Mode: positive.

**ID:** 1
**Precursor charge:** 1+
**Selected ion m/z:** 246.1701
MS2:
> peak 71.0494 7 "C4H7O+"
> peak 81.0700 5 "C6H9+"
> peak 83.0857 6 "C6H11+"
> peak 95.0855 19 "C7H11+"
> peak 97.1012 17 "C7H13+"
> peak 107.0855 7 "C8H11+"
> peak 121.0648 5 "C8H9O+"
> peak 123.0804 10 "C8H11O+"
> peak 125.0597 21 "C7H9O2+"
> peak 125.0961 21 "C8H13O+"
> peak 165.1274 11 "C11H17O+"
> peak 175.1118 5 "C12H15O+"
> peak 183.1379 7 "C11H19O2+"
> peak 189.1120 13 "C9H17O4+"
> peak 193.1223 40 "C12H17O2+"
> peak 194.1256 6
> peak 211.1329 100 "C12H19O3+"
> peak 212.1363 15
Annotation: Likely formula C12H20O4 ([M+NH4]+, ion C12H24NO4+). Confidence 0.99. Observed at 2.1 min.

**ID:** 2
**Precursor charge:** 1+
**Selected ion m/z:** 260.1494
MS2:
> peak 95.0855 8 "C7H11+"
> peak 99.0441 18 "C5H7O2+"
> peak 119.0856 16 "C9H11+"
> peak 123.0804 27 "C8H11O+"
> peak 125.0961 13 "C8H13O+"
> peak 137.0961 8 "C9H13O+"
> peak 143.1067 34 "C8H15O2+"
> peak 147.0804 12 "C10H11O+"
> peak 161.0963 7 "C11H13O+"
> peak 165.0911 27 "C10H13O2+"
> peak 179.1067 14 "C11H15O2+"
> peak 183.1016 100 "C10H15O3+"
> peak 184.1050 12
> peak 207.1017 53 "C12H15O3+"
> peak 207.1368 9
> peak 208.1050 8
> peak 225.1124 13 "C12H17O4+"
> peak 243.1226 46 "C12H19O5+"
Annotation: The ion is C12H22NO5+. Confidence 1.00. Observed at 2.1 min.

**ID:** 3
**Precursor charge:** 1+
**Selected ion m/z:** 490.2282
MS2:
> peak 59.0496 5 "C3H7O+"
> peak 85.0285 67 "C4H5O2+"
> peak 89.0598 6 "C4H9O2+"
> peak 97.0284 10 "C5H5O2+"
> peak 99.0441 11 "C5H7O2+"
> peak 103.0390 86 "C4H7O3+"
> peak 103.0753 5 "C5H11O2+"
> peak 109.0284 10 "C6H5O2+"
> peak 127.0389 100 "C6H7O3+"
> peak 128.0421 6
> peak 140.1070 6
> peak 145.0495 68 "C6H9O4+"
> peak 163.0601 54 "C6H11O5+"
> peak 187.0600 8 "C8H11O5+"
> peak 205.0706 6 "C8H13O6+"
> peak 271.0808 5 "C12H15O7+"
> peak 307.1017 10 "C12H19O9+"
> peak 447.3471 5
Annotation: The ion is C22H36NO11+. Confidence 1.00. Observed at 2.2 min.

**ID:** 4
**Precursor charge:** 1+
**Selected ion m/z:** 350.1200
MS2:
> peak 87.0442 3
> peak 89.0597 3
> peak 95.0492 1
> peak 99.0440 3
> peak 107.0857 1
> peak 109.0647 2
> peak 114.0372 13 "C5H8NS+"
> peak 123.0804 1
> peak 125.0964 1
> peak 133.0860 1
> peak 160.0428 100 "C6H10NO2S+"
> peak 161.0462 7
> peak 177.0545 3
> peak 181.0495 2
> peak 191.0816 8 "C10H11N2O2+"
> peak 209.1167 2
> peak 210.1204 2
> peak 333.1681 2
Annotation: Likely formula C16H19N3O4S ([M+H]+, ion C16H20N3O4S+). Confidence 0.98. Observed at 2.2 min.
Ranked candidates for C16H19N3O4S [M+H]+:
0.30 Ampicillin, CC1(C)SC2C(NC(=O)C(N)c3ccccc3)C(=O)N2C1C(=O)O
0.13 CC1(C)SC(C2NC(=O)C(c3ccccc3)NC2=O)NC1C(=O)O
0.57 none of these

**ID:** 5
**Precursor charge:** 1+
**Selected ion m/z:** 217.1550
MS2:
> peak 60.0448 29 "C2H6NO+"
> peak 61.0401 26
> peak 71.0858 26 "C5H11+"
> peak 85.0398 59 "C3H5N2O+"
> peak 87.0554 33 "C3H7N2O+"
> peak 93.0698 23 "C7H9+"
> peak 95.0856 46 "C7H11+"
> peak 97.0649 36 "C6H9O+"
> peak 99.0805 22 "C6H11O+"
> peak 113.0961 22 "C7H13O+"
> peak 114.1279 26 "C7H16N+"
> peak 121.1012 20 "C9H13+"
> peak 139.1117 46 "C9H15O+"
> peak 142.1227 57 "C8H16NO+"
> peak 157.1225 34 "C9H17O2+"
> peak 183.1018 22
> peak 201.1120 20
> peak 217.1549 100 "C10H21N2O3+ precursor"
Annotation: Likely formula C10H20N2O3 ([M+H]+, ion C10H21N2O3+). Confidence 0.79. Observed at 2.2 min.

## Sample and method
Species: Homo sapiens
Mass spectrometer: Q Exactive
Material: oral cavity swab
Method: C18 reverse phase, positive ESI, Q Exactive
Time: day 1
Extract: ethanol-water (9:1)
